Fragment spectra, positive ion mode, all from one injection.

{"id": "S1", "chargeState": "1+", "precursorMz": 202.1427, "peaks": [[114.0910, 36, "C6H12NO+ loss of C4H8O2"], [114.9559, 15], [115.0988, 15], [116.1066, 3, "C6H14NO+ loss of C4H6O2"], [142.0033, 4], [142.1585, 82], [143.0063, 3], [146.1534, 3, "C8H20NO+ loss of C2O2"], [157.0264, 7], [158.0304, 6], [158.9814, 3], [159.0056, 4], [160.0034, 4], [160.9486, 10], [178.9588, 9], [184.2051, 5], [202.1430, 100, "C10H20NO3+ (precursor)"]]}
Call: The ion is C10H20NO3+. (p = 0.94). It comes off at 25 s.

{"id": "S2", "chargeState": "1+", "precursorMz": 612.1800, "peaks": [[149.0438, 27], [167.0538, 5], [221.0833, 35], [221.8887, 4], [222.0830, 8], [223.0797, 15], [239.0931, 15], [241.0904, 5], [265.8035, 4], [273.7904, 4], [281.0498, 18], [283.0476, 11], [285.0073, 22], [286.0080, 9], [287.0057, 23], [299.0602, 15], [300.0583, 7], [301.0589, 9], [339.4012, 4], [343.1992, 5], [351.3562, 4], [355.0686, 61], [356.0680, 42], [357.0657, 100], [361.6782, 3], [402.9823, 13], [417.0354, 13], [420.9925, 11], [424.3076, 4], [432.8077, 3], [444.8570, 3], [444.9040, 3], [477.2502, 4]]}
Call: No annotation. It comes off at 46 s.

{"id": "S3", "chargeState": "1+", "precursorMz": 353.2310, "peaks": [[91.0537, 9, "C7H7+"], [93.0696, 22, "C7H9+"], [99.0798, 12, "C6H11O+"], [100.9683, 7], [101.0593, 52, "C5H9O2+"], [105.0708, 6], [107.0845, 9, "C8H11+"], [109.1007, 10, "C8H13+"], [111.0435, 100, "C6H7O2+"], [119.0847, 12, "C9H11+"], [123.1163, 11, "C9H15+"], [129.0539, 25, "C6H9O3+"], [157.0999, 16, "C12H13+"], [173.1315, 14, "C13H17+"], [181.0855, 10, "C10H13O3+"], [185.1263, 13], [189.1626, 59, "C14H21+"], [191.1414, 12, "C13H19O+"], [207.1731, 26, "C14H23O+"], [233.1530, 12, "C15H21O2+"], [271.2029, 9], [299.1994, 13, "C20H27O2+ loss of 3 H2O"], [317.2103, 29, "C20H29O3+ loss of 2 H2O"]]}
Call: Ion formula probably C20H33O5+. (p = 0.69). It comes off at 227 s.

{"id": "S4", "chargeState": "1+", "precursorMz": 230.1500, "peaks": [[116.0701, 47, "C5H10NO2+"], [130.0859, 3], [155.1171, 8, "C8H15N2O+ loss of C2H5NO2"], [198.1226, 100, "C9H16N3O2+ loss of CH4O"], [213.1225, 7, "C10H17N2O3+ loss of NH3"], [230.1495, 82, "C10H20N3O3+ (precursor)"]]}
Call: The ion is C10H20N3O3+. (p = 0.98). It comes off at 232 s.

{"id": "S5", "chargeState": "1+", "precursorMz": 335.2204, "peaks": [[99.0802, 4], [101.0594, 6], [105.0691, 5], [111.0435, 8], [123.0798, 6], [123.1273, 4], [143.8755, 4], [151.1105, 8], [173.1310, 4], [175.1105, 4, "C12H15O+"], [181.0852, 6], [185.0948, 11], [187.1093, 5], [187.1473, 5], [189.1627, 10], [191.1063, 4], [191.1416, 5, "C13H19O+"], [197.9453, 4], [201.1258, 9, "C14H17O+"], [203.1063, 12, "C13H15O2+"], [203.1404, 4], [215.1070, 6], [219.1367, 6, "C14H19O2+"], [229.1947, 4], [233.1518, 5, "C15H21O2+"], [247.2036, 8], [253.1949, 4], [257.1858, 5], [263.1774, 4, "C20H23+ loss of H8O4"], [271.2033, 14, "C19H27O+ loss of CH2O2 + H2O"], [273.1833, 9], [275.0190, 4], [281.1892, 23, "C20H25O+ loss of 3 H2O"], [289.2162, 11, "C19H29O2+ loss of CH2O2"], [299.1991, 52, "C20H27O2+ loss of 2 H2O"], [317.2094, 100, "C20H29O3+ loss of H2O"]]}
Call: Level 3: C20H30O4 | [M+H]+ | bicyclo-PGE2 or isomer | CCCCC1C(=O)CCC2C(CC=CCCCC(=O)O)C(=O)CC12. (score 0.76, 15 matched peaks). It comes off at 237 s.

{"id": "S6", "chargeState": "1+", "precursorMz": 211.1318, "peaks": [[91.0538, 49, "C7H7+"], [94.0969, 23], [95.0853, 55, "C7H11+"], [98.9754, 23], [109.1008, 100, "C8H13+"], [115.9453, 21], [123.0794, 29, "C8H11O+ loss of C4H8O2"], [123.1165, 45, "C9H15+ loss of C3H4O3"], [127.0755, 35, "C7H11O2+ loss of C5H8O"], [132.9623, 58], [133.1008, 24, "C10H13+ loss of C2H6O3"], [137.0956, 50, "C9H13O+ loss of C3H6O2"], [137.1065, 31], [141.0894, 22], [151.0744, 39, "C9H11O2+ loss of C3H8O"], [151.0856, 33], [151.1106, 66, "C10H15O+ loss of C2H4O2"], [151.1225, 24], [165.1272, 43, "C11H17O+ loss of CH2O2"], [165.1624, 36], [167.0482, 22], [169.0918, 20], [175.1107, 24, "C12H15O+ loss of 2 H2O"], [193.0858, 21], [193.1291, 69], [193.1673, 57]]}
Call: The ion is C12H19O3+. (p = 0.99). It comes off at 313 s.

{"id": "S7", "chargeState": "1+", "precursorMz": 303.2306, "peaks": [[167.0735, 4], [175.1718, 4], [183.1289, 5], [187.0807, 3], [201.1267, 13, "C14H17O+"], [203.2208, 3], [219.1289, 4], [221.1341, 3], [233.1808, 6], [243.1739, 6, "C17H23O+ loss of C3H8O"], [247.1862, 4], [257.2496, 12], [267.2132, 34], [285.2199, 100, "C20H29O+ loss of H2O"], [285.8892, 8]]}
Call: The ion is C20H31O2+. (p = 1.00). It comes off at 582 s.
Chance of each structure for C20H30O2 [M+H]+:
- Mibolerone, CC1CC2=CC(=O)CCC2C2CCC3(C)C(CCC3(C)O)C12, p=28%
- Dimethandrolone, CC1CC2(C)C(O)CCC2C2C(C)CC3=CC(=O)CCC3C12, p=4%
- none of these, p=68%

{"id": "S8", "chargeState": "1+", "precursorMz": 991.6667, "peaks": [[104.1066, 61, "C5H14NO+"], [184.0723, 89, "C5H15NO4P+"], [478.3265, 18, "C24H49NO6P+"], [496.3369, 100, "C24H51NO7P+"]]}
Call: The ion is C48H101N2O14P2+. (p = 0.99). It comes off at 955 s.

{"id": "S9", "chargeState": "1+", "precursorMz": 580.3600, "peaks": [[439.3379, 100, "C26H47O5+"], [525.2209, 5], [562.3528, 54], [571.5229, 13]]}
Call: The ion is C28H55NO9P+. Class: Glycerophospholipids. (p = 0.96). It comes off at 1293 s.

{"id": "S10", "chargeState": "1+", "precursorMz": 401.3396, "peaks": [[95.0853, 7, "C7H11+"], [97.1009, 2, "C7H13+"], [107.0851, 2, "C8H11+"], [109.1009, 4, "C8H13+"], [111.1164, 2, "C8H15+"], [121.1006, 2, "C9H13+"], [123.1163, 3, "C9H15+"], [133.1007, 2, "C10H13+"], [135.1164, 3, "C10H15+"], [145.1006, 2, "C11H13+"], [147.1163, 3, "C11H15+"], [149.0954, 2, "C10H13O+"], [149.1320, 2, "C11H17+"], [157.1006, 3, "C12H13+"], [159.1162, 5, "C12H15+"], [161.1318, 2, "C12H17+"], [163.1110, 3, "C11H15O+"], [163.1476, 2, "C12H19+"], [173.1316, 2, "C13H17+"], [175.1109, 9, "C12H15O+"], [177.1269, 3, "C12H17O+"], [189.1264, 2, "C13H17O+"], [211.1471, 2, "C16H19+"], [215.1418, 2, "C15H19O+"], [219.2099, 2, "C16H27+"], [229.1580, 2, "C16H21O+"], [247.2409, 2, "C18H31+"], [253.1939, 3], [271.2046, 2, "C19H27O+"], [275.2363, 2, "C19H31O+"], [311.2936, 2, "C20H39O2+ loss of C7H6"], [312.2967, 3], [341.2832, 2, "C24H37O+ loss of C3H8O"], [365.3191, 14, "C27H41+ loss of 2 H2O"], [383.3295, 26, "C27H43O+ loss of H2O"], [401.3399, 100, "C27H45O2+ (precursor)"]]}
Call: The ion is C27H45O2+. Class: Steroids and steroid derivatives. (p = 1.00). It comes off at 1646 s.

{"id": "S11", "chargeState": "1+", "precursorMz": 464.3716, "peaks": [[100.1120, 49], [149.0224, 100, "C8H5O3+"], [165.9693, 22], [175.0049, 19], [223.1273, 22], [264.1725, 23], [264.2670, 36, "C18H34N+"], [356.7870, 28], [386.8827, 22], [429.1349, 25], [439.9743, 22], [464.3738, 64, "C28H50NO4+ (precursor)"]]}
Call: The ion is C28H50NO4+. Class: Benzene and substituted derivatives. (p = 0.98). It comes off at 1997 s.

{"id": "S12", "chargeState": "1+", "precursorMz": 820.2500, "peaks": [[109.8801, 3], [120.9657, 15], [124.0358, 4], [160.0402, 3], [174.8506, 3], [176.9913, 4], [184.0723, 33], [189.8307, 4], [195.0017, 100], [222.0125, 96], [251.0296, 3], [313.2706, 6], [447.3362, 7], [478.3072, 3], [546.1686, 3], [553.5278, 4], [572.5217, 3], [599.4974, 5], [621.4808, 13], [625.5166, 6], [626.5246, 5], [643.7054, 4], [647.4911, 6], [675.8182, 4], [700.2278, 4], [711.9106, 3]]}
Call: Not annotated. It comes off at 2341 s.

{"id": "S13", "chargeState": "1+", "precursorMz": 780.5500, "peaks": [[146.9811, 60, "C2H5NaO4P+"], [184.0723, 26], [465.2358, 3], [575.5005, 30], [597.4820, 100], [721.4745, 57, "C39H71NaO8P+ loss of C3H9N"], [780.5475, 33, "C42H80NNaO8P+ (precursor)"]]}
Call: Likely formula C42H80NO8P ([M+Na]+, ion C42H80NNaO8P+). (p = 0.96). It comes off at 3083 s.

{"id": "S14", "chargeState": "1+", "precursorMz": 520.5049, "peaks": [[252.2673, 13, "C17H34N+"], [264.2673, 100, "C18H34N+"], [282.2779, 20, "C18H36NO+"]]}
Call: ceramide; Cer 18:1;O2/16:0; C34H67NO3; [M+H-H2O]+. It comes off at 3183 s.

{"id": "S15", "chargeState": "1+", "precursorMz": 766.5700, "peaks": [[91.0540, 5, "C7H7+"], [93.0696, 8, "C7H9+"], [95.0853, 11, "C7H11+"], [105.0695, 5, "C8H9+"], [107.0851, 7, "C8H11+"], [109.1008, 6, "C8H13+"], [119.0852, 6, "C9H11+"], [120.9657, 4], [121.1007, 11, "C9H13+"], [124.9993, 3], [133.1007, 5, "C10H13+"], [135.1163, 7, "C10H15+"], [146.9812, 29], [147.1162, 3], [164.0074, 6], [184.0724, 100, "C5H15NO4P+"], [279.2669, 9, "C19H35O+"], [280.2985, 16, "C19H38N+"], [378.2755, 19, "C19H41NO4P+"], [389.3036, 89, "C25H41O3+"], [561.5206, 4, "C37H69O3+"], [583.5032, 4], [603.5311, 5, "C39H71O4+"], [625.5122, 8, "C34H74O7P+"], [707.4951, 13, "C41H72O7P+ loss of C3H9N"]]}
Call: The ion is C44H81NO7P+. Class: Glycerophospholipids. (p = 0.99). It comes off at 3407 s.

{"id": "S16", "chargeState": "1+", "precursorMz": 772.5800, "peaks": [[184.0723, 100, "C5H15NO4P+"], [185.0760, 11], [631.5620, 55, "C41H75O4+"]]}
Call: The ion is C43H83NO8P+. Class: Glycerophospholipids. (p = 1.00). It comes off at 3435 s.

{"id": "S17", "chargeState": "1+", "precursorMz": 686.5679, "peaks": [[91.0538, 23, "C7H7+"], [93.0696, 11, "C7H9+"], [95.0852, 33, "C7H11+"], [97.1009, 9, "C7H13+"], [105.0694, 13, "C8H9+"], [107.0851, 10, "C8H11+"], [109.1007, 19, "C8H13+"], [117.0693, 14, "C9H9+"], [119.0851, 13, "C9H11+"], [121.1000, 11, "C9H13+"], [123.1162, 10, "C9H15+"], [131.0853, 15, "C10H11+"], [133.1009, 11, "C10H13+"], [135.1164, 9], [143.0830, 8], [145.1005, 13, "C11H13+"], [149.0442, 25, "C5H9O5+"], [159.1160, 14, "C12H15+"], [173.1320, 14, "C13H17+"], [221.0828, 19, "C15H11NO+•"], [225.0423, 15], [266.2798, 7], [285.0097, 16], [287.0049, 8], [293.2275, 7], [311.2384, 8], [341.0142, 19], [341.3034, 100, "C21H41O3+"], [342.0170, 8], [343.0157, 25], [355.0708, 10], [357.0695, 7], [359.0271, 27], [360.0291, 14], [361.0237, 29], [385.2731, 8, "C25H37O3+"]]}
Call: Tentative: DG 18:0_22:6 (C43H72O5, [M+NH4]+). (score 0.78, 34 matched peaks). It comes off at 3500 s.

{"id": "S18", "chargeState": "1+", "precursorMz": 595.5262, "peaks": [[93.0697, 3], [95.0853, 34, "C7H11+"], [97.1009, 20, "C7H13+"], [107.0852, 5, "C8H11+"], [109.1009, 28, "C8H13+"], [111.0803, 3], [111.1165, 10, "C8H15+"], [121.1008, 16, "C9H13+"], [123.1164, 16, "C9H15+"], [125.0957, 4, "C8H13O+"], [125.1320, 5, "C9H17+"], [135.1163, 18, "C10H15+"], [137.1320, 9, "C10H17+"], [139.1113, 5, "C9H15O+"], [149.1319, 13, "C11H17+"], [151.1475, 6, "C11H19+"], [153.1269, 5, "C10H17O+"], [163.1475, 6, "C12H19+"], [165.1631, 4, "C12H21+"], [167.1424, 4, "C11H19O+"], [177.1629, 5, "C13H21+"], [191.1786, 4], [221.2255, 4, "C16H29+"], [239.2360, 29, "C16H31O+"], [247.2410, 20, "C18H31+"], [257.2465, 36, "C16H33O2+"], [265.2515, 43, "C18H33O+"], [313.2726, 58, "C19H37O3+"], [339.2883, 100, "C21H39O3+"], [577.5160, 7, "C37H69O4+ loss of H2O"]]}
Call: Likely formula C37H70O5 ([M+H]+, ion C37H71O5+). (p = 1.00). It comes off at 3519 s.

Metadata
Sample origin: Mus musculus
Mass spectrometer: LTQ Orbitrap Velos
Sample metadata: treatment: mock infection (PBS); material: lung; time: 1 days; method: lipidomics LC-MS/MS positive mode, LTQ Orbitrap Velos
Dataset: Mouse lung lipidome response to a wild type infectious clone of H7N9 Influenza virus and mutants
